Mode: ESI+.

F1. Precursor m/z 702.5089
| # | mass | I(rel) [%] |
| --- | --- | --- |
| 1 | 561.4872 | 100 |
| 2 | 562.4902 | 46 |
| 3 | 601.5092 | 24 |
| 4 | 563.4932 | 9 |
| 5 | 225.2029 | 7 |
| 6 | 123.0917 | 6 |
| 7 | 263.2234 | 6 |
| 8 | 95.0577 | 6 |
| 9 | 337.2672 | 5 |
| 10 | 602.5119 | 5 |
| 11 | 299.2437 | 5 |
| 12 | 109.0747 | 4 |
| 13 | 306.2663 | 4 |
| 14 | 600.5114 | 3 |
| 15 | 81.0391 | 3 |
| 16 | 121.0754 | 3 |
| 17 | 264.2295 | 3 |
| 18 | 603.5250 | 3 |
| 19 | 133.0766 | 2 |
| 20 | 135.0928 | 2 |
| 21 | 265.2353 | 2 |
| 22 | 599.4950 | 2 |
phosphatidylethanolamine; PE 33:2; C38H72NO8P; [M+H]+. Elutes at 6.2 min.

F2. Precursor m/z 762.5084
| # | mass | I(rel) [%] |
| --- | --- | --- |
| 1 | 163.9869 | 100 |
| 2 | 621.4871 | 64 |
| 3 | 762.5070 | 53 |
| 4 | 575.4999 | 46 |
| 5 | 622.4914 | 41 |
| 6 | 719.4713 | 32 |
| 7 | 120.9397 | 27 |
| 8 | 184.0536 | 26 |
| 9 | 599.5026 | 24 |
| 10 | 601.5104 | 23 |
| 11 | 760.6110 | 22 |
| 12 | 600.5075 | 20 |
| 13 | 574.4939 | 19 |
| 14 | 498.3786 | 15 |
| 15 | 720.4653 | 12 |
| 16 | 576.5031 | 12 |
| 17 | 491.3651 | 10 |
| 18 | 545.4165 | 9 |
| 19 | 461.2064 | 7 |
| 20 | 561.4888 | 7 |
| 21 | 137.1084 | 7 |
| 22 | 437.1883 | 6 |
Fragments are those of a phosphatidylethanolamine. Mass fits PE 38:7, C43H72NO8P, as [M+H]+. Only the total of carbons and double bonds is known. Elutes at 6.2 min.

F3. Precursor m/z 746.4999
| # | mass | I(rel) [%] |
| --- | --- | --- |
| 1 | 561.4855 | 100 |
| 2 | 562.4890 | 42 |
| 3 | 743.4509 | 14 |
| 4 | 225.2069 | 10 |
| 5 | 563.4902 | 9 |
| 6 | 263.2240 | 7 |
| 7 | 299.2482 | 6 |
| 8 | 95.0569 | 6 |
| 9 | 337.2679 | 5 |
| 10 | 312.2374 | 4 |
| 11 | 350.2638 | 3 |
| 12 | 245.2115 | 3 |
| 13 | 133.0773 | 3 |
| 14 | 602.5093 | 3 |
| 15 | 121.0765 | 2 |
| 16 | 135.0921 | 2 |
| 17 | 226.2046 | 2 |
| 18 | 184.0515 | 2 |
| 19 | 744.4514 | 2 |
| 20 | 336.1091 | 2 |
Level 3: PS 33:2 | C39H72NO10P | [M+H]+. Only the total of carbons and double bonds is known. Elutes at 6.5 min.

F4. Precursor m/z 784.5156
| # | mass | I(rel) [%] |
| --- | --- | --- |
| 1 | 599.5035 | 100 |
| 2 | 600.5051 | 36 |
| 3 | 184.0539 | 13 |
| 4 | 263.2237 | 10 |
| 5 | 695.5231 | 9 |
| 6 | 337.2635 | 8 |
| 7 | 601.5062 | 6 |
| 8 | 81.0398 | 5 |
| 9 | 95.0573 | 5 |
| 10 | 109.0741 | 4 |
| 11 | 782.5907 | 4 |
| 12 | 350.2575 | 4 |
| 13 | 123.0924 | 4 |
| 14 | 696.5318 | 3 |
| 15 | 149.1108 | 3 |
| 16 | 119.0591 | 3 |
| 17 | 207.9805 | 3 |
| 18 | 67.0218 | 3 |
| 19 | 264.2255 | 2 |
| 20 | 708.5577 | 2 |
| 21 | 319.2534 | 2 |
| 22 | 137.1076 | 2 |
phosphatidylserine; PS 36:4; C42H74NO10P; [M+H]+. Elutes at 6.7 min.

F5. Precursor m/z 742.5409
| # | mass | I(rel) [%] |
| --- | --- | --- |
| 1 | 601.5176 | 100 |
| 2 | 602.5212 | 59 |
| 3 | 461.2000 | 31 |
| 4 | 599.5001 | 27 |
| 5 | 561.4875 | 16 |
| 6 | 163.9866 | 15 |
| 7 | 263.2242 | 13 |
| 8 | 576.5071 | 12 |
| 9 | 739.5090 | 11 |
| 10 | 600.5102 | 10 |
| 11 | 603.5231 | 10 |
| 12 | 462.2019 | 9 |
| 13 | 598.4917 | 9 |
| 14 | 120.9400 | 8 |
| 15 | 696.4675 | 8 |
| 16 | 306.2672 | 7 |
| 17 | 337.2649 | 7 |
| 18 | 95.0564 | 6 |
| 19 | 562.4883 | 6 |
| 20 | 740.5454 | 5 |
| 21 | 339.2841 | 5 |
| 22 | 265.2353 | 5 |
phosphatidylethanolamine; PE 36:3; C41H76NO8P; [M+H]+. Elutes at 7.2 min.

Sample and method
Acquired on: impact HD
Run details: run type: pooled QC
Study: Mount Pisgah Mushrooms 2019 Samples
Accession: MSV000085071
